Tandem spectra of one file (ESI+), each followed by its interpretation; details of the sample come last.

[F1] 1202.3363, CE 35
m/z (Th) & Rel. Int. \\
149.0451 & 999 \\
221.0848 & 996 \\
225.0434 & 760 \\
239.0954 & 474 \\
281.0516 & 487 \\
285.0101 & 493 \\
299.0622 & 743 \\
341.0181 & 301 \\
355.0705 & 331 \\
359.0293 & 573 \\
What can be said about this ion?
No annotation. Retention time: 13.8 min.

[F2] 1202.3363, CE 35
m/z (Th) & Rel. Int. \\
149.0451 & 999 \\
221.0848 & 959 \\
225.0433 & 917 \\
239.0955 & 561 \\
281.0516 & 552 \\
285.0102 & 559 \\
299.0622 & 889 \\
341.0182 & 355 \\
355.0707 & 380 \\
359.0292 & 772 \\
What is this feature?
Not annotated. Retention time: 13.8 min.

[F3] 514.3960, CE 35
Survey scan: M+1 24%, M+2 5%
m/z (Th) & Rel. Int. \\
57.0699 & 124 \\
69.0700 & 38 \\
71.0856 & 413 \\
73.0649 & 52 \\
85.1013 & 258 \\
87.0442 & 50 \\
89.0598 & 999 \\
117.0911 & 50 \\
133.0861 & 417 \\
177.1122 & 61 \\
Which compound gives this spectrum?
C25H56NO9+; most likely C25H52O9 as [M+NH4]+. No structure assigned. Likely class: Organooxygen compounds. Estimated probability 0.97. Retention time: 13.8 min.
Assigned peaks: 177.1122 C8H17O4+; 133.0861 C6H13O3+; 117.0911 C6H13O2+; 89.0598 C4H9O2+; 87.0442 C4H7O2+; 85.1013 C6H13+; 73.0649 C4H9O+; 71.0856 C5H11+; 57.0699 C4H9+
Candidates for C25H52O9 [M+NH4]+, with the chance of each: CCCCCCCCCOCCOCCOCCOCCOCCOCCOCCOCCO, p=0.46; CC(C)CCCCCCOCCOCCOCCOCCOCCOCCOCCOCCO (in silico), p=0.03; something else, p=0.51

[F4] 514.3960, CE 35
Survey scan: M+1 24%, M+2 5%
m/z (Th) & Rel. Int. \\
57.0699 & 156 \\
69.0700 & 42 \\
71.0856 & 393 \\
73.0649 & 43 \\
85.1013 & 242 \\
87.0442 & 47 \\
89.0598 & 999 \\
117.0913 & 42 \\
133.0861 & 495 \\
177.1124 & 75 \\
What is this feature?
C25H56NO9+; most likely C25H52O9 as [M+NH4]+. No structure assigned. Likely class: Organooxygen compounds. Estimated probability 0.97. Retention time: 13.9 min.
Assigned peaks: 177.1124 C8H17O4+; 133.0861 C6H13O3+; 117.0913 C6H13O2+; 89.0598 C4H9O2+; 87.0442 C4H7O2+; 85.1013 C6H13+; 73.0649 C4H9O+; 71.0856 C5H11+; 69.0700 C5H9+; 57.0699 C4H9+
Candidates for C25H52O9 [M+NH4]+, with the chance of each: CCCCCCCCCOCCOCCOCCOCCOCCOCCOCCOCCO, p=0.46; CC(C)CCCCCCOCCOCCOCCOCCOCCOCCOCCOCCO (in silico), p=0.03; something else, p=0.51

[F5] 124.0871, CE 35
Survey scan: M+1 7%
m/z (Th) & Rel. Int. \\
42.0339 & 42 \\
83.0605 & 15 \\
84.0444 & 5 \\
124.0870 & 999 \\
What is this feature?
Composition C6H10N3+; not identified further. Estimated probability 0.98. Retention time: 13.9 min.
Assigned peaks: 124.0870 precursor; 83.0605 C4H7N2+ loss of C2H3N; 42.0339 C2H4N+ loss of C4H6N2

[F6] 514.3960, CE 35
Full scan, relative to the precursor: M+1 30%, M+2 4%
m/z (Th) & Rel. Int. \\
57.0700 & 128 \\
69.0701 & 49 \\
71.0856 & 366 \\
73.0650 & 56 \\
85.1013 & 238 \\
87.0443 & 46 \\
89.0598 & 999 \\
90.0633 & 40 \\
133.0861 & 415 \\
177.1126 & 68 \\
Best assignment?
C25H56NO9+; most likely C25H52O9 as [M+NH4]+. No structure assigned. Likely class: Organooxygen compounds. Estimated probability 0.97. Retention time: 13.9 min.
Assigned peaks: 177.1126 C8H17O4+; 133.0861 C6H13O3+; 89.0598 C4H9O2+; 87.0443 C4H7O2+; 85.1013 C6H13+; 73.0650 C4H9O+; 71.0856 C5H11+; 69.0701 C5H9+; 57.0700 C4H9+
Candidates for C25H52O9 [M+NH4]+, with the chance of each: CCCCCCCCCOCCOCCOCCOCCOCCOCCOCCOCCO, p=0.46; CC(C)CCCCCCOCCOCCOCCOCCOCCOCCOCCOCCO (in silico), p=0.03; something else, p=0.51

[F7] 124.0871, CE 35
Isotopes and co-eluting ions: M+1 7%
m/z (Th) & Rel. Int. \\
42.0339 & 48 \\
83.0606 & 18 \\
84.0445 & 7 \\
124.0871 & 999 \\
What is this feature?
Composition C6H10N3+; not identified further. Estimated probability 0.98. Retention time: 13.9 min.
Assigned peaks: 124.0871 precursor; 83.0606 C4H7N2+ loss of C2H3N; 42.0339 C2H4N+ loss of C4H6N2

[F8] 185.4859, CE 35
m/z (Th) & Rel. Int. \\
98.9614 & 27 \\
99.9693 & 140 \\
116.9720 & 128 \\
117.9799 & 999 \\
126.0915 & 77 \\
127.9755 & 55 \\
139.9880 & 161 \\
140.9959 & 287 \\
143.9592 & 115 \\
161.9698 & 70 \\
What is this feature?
No confident match or formula. Retention time: 13.9 min.

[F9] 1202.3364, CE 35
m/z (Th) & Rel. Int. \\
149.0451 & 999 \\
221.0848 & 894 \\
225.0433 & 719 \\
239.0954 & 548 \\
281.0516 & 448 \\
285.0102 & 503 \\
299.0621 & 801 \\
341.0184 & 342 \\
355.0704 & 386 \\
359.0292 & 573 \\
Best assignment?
No annotation. Retention time: 13.9 min.

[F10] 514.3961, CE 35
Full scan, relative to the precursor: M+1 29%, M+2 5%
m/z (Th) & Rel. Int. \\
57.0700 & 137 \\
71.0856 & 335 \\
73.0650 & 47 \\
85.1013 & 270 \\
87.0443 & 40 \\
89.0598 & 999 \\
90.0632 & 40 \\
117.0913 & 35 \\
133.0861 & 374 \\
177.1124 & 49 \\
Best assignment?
C25H56NO9+; most likely C25H52O9 as [M+NH4]+. No structure assigned. Likely class: Organooxygen compounds. Estimated probability 0.97. Retention time: 13.9 min.
Assigned peaks: 177.1124 C8H17O4+; 133.0861 C6H13O3+; 89.0598 C4H9O2+; 87.0443 C4H7O2+; 85.1013 C6H13+; 73.0650 C4H9O+; 71.0856 C5H11+; 57.0700 C4H9+
Candidates for C25H52O9 [M+NH4]+, with the chance of each: CCCCCCCCCOCCOCCOCCOCCOCCOCCOCCOCCO, p=0.46; CC(C)CCCCCCOCCOCCOCCOCCOCCOCCOCCOCCO (in silico), p=0.03; something else, p=0.51

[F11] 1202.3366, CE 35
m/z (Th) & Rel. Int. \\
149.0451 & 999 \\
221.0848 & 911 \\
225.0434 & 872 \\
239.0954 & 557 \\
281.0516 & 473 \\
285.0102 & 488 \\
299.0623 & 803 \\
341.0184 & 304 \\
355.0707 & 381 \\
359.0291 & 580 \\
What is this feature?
No annotation. Retention time: 13.9 min.

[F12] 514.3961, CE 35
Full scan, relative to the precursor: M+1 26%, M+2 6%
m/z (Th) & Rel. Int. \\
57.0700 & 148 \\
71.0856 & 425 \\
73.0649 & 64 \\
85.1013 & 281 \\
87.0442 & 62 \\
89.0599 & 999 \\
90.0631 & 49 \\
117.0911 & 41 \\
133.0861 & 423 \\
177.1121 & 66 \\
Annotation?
C25H56NO9+; most likely C25H52O9 as [M+NH4]+. No structure assigned. Likely class: Organooxygen compounds. Estimated probability 0.97. Retention time: 13.9 min.
Assigned peaks: 177.1121 C8H17O4+; 133.0861 C6H13O3+; 117.0911 C6H13O2+; 89.0599 C4H9O2+; 87.0442 C4H7O2+; 85.1013 C6H13+; 73.0649 C4H9O+; 71.0856 C5H11+; 57.0700 C4H9+
Candidates for C25H52O9 [M+NH4]+, with the chance of each: CCCCCCCCCOCCOCCOCCOCCOCCOCCOCCOCCO, p=0.46; CC(C)CCCCCCOCCOCCOCCOCCOCCOCCOCCOCCO (in silico), p=0.03; something else, p=0.51

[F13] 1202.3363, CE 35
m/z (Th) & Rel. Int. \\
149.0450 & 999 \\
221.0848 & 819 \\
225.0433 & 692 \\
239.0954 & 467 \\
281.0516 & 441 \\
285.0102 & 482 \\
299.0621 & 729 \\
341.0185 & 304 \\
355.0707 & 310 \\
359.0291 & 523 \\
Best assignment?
Not annotated. Retention time: 13.9 min.

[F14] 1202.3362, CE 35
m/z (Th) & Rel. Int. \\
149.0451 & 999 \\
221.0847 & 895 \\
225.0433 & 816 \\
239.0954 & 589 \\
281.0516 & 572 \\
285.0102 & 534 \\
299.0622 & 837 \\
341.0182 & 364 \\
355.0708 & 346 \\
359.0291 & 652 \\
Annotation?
No confident match or formula. Retention time: 14.0 min.

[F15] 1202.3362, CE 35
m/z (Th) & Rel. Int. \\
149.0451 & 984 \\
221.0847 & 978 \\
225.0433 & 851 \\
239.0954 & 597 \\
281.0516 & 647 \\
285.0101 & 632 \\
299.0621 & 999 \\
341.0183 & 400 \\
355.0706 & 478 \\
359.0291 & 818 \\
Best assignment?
Unassigned. Retention time: 14.0 min.

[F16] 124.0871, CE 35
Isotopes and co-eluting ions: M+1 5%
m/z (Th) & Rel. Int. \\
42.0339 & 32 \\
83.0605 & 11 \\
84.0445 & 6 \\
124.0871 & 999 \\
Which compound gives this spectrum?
Composition C6H10N3+; not identified further. Estimated probability 0.98. Retention time: 14.0 min.
Assigned peaks: 124.0871 precursor; 83.0605 C4H7N2+ loss of C2H3N; 42.0339 C2H4N+ loss of C4H6N2

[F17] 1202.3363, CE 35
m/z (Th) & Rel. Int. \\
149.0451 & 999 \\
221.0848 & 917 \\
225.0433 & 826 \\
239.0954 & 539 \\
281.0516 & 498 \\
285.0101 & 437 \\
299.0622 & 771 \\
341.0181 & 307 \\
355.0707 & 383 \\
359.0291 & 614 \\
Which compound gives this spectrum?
Not annotated. Retention time: 14.0 min.

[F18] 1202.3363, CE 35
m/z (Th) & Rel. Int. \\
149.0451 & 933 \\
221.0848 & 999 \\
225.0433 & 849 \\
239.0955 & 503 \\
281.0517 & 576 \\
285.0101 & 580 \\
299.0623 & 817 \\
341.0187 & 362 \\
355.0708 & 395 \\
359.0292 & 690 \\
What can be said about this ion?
Not annotated. Retention time: 14.0 min.

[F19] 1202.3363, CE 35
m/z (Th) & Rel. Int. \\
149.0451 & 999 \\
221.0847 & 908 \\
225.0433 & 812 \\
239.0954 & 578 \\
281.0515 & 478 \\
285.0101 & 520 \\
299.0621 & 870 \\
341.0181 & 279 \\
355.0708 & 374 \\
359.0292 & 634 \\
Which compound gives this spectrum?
Unassigned. Retention time: 14.0 min.

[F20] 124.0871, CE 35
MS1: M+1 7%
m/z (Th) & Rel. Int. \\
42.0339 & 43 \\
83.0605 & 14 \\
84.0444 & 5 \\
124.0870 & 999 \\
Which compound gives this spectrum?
Composition C6H10N3+; not identified further. Estimated probability 0.98. Retention time: 14.0 min.
Assigned peaks: 124.0870 precursor; 83.0605 C4H7N2+ loss of C2H3N; 42.0339 C2H4N+ loss of C4H6N2

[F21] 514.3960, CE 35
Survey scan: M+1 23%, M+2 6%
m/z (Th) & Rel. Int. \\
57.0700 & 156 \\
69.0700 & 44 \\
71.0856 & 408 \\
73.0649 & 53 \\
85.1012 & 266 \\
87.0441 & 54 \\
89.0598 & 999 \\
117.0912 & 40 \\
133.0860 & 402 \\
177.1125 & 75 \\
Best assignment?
C25H56NO9+; most likely C25H52O9 as [M+NH4]+. No structure assigned. Likely class: Organooxygen compounds. Estimated probability 0.97. Retention time: 14.0 min.
Assigned peaks: 177.1125 C8H17O4+; 133.0860 C6H13O3+; 89.0598 C4H9O2+; 87.0441 C4H7O2+; 85.1012 C6H13+; 73.0649 C4H9O+; 71.0856 C5H11+; 69.0700 C5H9+; 57.0700 C4H9+
Candidates for C25H52O9 [M+NH4]+, with the chance of each: CCCCCCCCCOCCOCCOCCOCCOCCOCCOCCOCCO, p=0.46; CC(C)CCCCCCOCCOCCOCCOCCOCCOCCOCCOCCO (in silico), p=0.03; something else, p=0.51

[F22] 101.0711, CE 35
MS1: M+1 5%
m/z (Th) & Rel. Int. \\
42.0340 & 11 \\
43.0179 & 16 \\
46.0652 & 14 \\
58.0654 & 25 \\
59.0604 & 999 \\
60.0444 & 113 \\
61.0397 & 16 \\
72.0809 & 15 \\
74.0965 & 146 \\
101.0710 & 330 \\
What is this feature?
C4H9N2O+; most likely C4H8N2O as [M+H]+. No structure assigned. Estimated probability 0.78. Retention time: 14.0 min.
Assigned peaks: 101.0710 precursor; 60.0444 C2H6NO+ loss of C2H3N; 59.0604 C2H7N2+ loss of C2H2O
Candidates for C4H8N2O [M+H]+, with the chance of each: N-(1-aminoethenyl)acetamide, C=C(N)NC(C)=O, p=0.19; N-(methyliminomethyl)acetamide, CN=CNC(C)=O, p=0.07; something else, p=0.74

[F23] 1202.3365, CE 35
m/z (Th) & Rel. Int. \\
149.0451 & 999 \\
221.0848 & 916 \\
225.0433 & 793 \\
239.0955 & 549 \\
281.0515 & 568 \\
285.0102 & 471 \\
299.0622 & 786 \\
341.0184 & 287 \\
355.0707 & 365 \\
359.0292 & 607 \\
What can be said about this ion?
Unknown. Retention time: 14.0 min.

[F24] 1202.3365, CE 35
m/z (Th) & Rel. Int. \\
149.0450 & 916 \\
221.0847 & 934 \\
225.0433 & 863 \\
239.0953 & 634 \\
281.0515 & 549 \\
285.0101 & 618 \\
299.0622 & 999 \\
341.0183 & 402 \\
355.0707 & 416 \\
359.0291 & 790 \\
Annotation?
Not annotated. Retention time: 14.0 min.

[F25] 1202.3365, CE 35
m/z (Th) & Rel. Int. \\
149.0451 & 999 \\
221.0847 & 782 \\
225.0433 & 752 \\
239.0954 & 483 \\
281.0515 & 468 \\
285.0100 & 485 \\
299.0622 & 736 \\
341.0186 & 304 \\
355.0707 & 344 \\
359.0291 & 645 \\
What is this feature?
Unknown. Retention time: 14.0 min.

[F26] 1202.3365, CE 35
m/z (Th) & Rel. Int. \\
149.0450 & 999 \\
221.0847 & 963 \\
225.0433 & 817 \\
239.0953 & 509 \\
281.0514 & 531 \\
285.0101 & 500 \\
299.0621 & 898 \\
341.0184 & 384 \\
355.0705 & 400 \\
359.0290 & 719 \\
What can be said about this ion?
Unknown. Retention time: 14.0 min.

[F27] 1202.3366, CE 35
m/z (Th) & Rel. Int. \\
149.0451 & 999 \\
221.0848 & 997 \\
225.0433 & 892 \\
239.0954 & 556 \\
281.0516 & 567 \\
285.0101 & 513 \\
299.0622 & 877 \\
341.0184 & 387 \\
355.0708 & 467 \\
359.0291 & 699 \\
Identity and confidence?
Unknown. Retention time: 14.0 min.

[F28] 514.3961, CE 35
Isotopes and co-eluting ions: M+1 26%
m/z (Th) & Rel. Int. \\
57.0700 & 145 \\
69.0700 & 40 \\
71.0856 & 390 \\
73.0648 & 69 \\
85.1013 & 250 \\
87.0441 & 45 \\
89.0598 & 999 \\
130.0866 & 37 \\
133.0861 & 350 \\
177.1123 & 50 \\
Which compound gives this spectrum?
C25H56NO9+; most likely C25H52O9 as [M+NH4]+. No structure assigned. Likely class: Organooxygen compounds. Estimated probability 0.97. Retention time: 14.1 min.
Assigned peaks: 177.1123 C8H17O4+; 133.0861 C6H13O3+; 89.0598 C4H9O2+; 87.0441 C4H7O2+; 85.1013 C6H13+; 73.0648 C4H9O+; 71.0856 C5H11+; 69.0700 C5H9+; 57.0700 C4H9+
Candidates for C25H52O9 [M+NH4]+, with the chance of each: CCCCCCCCCOCCOCCOCCOCCOCCOCCOCCOCCO, p=0.46; CC(C)CCCCCCOCCOCCOCCOCCOCCOCCOCCOCCO (in silico), p=0.03; something else, p=0.51

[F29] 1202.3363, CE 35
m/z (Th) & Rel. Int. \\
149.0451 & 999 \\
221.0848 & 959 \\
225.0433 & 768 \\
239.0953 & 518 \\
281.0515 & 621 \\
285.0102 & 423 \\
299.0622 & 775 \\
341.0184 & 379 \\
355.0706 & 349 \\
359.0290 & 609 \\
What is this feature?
Unknown. Retention time: 14.1 min.

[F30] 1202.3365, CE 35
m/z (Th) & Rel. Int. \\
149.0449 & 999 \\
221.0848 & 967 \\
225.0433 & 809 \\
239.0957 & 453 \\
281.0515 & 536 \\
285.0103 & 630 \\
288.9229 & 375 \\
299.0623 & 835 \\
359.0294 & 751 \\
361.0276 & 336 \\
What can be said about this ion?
Unassigned. Retention time: 14.1 min.

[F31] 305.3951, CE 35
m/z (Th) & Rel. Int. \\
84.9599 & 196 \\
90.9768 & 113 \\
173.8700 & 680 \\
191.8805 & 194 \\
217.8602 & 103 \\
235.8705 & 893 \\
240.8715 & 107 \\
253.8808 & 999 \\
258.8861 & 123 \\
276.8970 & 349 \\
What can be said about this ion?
Unassigned. Retention time: 14.1 min.

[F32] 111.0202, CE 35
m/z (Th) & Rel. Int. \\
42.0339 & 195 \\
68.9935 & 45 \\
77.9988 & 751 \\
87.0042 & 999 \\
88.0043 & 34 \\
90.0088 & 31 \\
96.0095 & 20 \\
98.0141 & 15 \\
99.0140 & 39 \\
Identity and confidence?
Unassigned. Retention time: 14.1 min.

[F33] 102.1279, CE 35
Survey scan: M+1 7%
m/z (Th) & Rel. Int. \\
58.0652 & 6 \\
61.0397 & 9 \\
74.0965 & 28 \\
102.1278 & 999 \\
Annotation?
C6H16N+; most likely C6H15N as [M+H]+. No structure assigned. Likely class: Organonitrogen compounds. Estimated probability 0.93. Retention time: 14.2 min.
Assigned peaks: 102.1278 precursor; 74.0965 C4H12N+ loss of C2H4; 58.0652 C3H8N+ loss of C3H8
Candidates for C6H15N [M+H]+, with the chance of each: Triethylamine, CCN(CC)CC, p=0.45; something else, p=0.55

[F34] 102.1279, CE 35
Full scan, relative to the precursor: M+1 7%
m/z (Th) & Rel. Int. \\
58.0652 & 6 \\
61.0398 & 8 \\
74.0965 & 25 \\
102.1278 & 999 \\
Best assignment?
C6H16N+; most likely C6H15N as [M+H]+. No structure assigned. Likely class: Organonitrogen compounds. Estimated probability 0.94. Retention time: 14.2 min.
Assigned peaks: 102.1278 precursor; 74.0965 C4H12N+ loss of C2H4; 58.0652 C3H8N+ loss of C3H8
Candidates for C6H15N [M+H]+, with the chance of each: Triethylamine, CCN(CC)CC, p=0.46; something else, p=0.54

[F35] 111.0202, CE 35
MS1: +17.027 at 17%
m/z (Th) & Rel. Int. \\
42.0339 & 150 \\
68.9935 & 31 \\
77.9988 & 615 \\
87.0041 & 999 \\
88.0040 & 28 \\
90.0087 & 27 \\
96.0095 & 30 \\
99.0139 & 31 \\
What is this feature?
Unknown. Retention time: 14.2 min.

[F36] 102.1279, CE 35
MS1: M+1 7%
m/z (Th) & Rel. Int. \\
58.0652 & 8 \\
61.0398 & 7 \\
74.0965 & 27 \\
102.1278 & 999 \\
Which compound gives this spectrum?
C6H16N+; most likely C6H15N as [M+H]+. No structure assigned. Likely class: Organonitrogen compounds. Estimated probability 0.94. Retention time: 14.2 min.
Assigned peaks: 102.1278 precursor; 74.0965 C4H12N+ loss of C2H4; 58.0652 C3H8N+ loss of C3H8
Candidates for C6H15N [M+H]+, with the chance of each: Triethylamine, CCN(CC)CC, p=0.46; something else, p=0.54

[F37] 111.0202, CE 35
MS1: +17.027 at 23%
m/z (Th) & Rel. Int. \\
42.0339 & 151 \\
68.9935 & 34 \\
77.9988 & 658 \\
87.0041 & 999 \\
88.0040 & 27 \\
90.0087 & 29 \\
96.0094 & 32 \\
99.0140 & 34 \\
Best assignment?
No confident match or formula. Retention time: 14.2 min.

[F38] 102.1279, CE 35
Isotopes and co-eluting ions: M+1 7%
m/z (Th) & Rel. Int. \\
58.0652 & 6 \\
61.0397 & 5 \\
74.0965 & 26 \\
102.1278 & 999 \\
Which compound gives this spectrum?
C6H16N+; most likely C6H15N as [M+H]+. No structure assigned. Likely class: Organonitrogen compounds. Estimated probability 0.94. Retention time: 14.2 min.
Assigned peaks: 102.1278 precursor; 74.0965 C4H12N+ loss of C2H4; 58.0652 C3H8N+ loss of C3H8
Candidates for C6H15N [M+H]+, with the chance of each: Triethylamine, CCN(CC)CC, p=0.46; something else, p=0.54

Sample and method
Mass spectrometer: Thermo Orbitrap Exploris 480
This injection: run type: pooled QC; material: Urine; chromatography: Reversed phase; ACQUITY UPLC HSS C18 (100 x 2.1mm,1.8um); sample source: Solvent Mixture
Project: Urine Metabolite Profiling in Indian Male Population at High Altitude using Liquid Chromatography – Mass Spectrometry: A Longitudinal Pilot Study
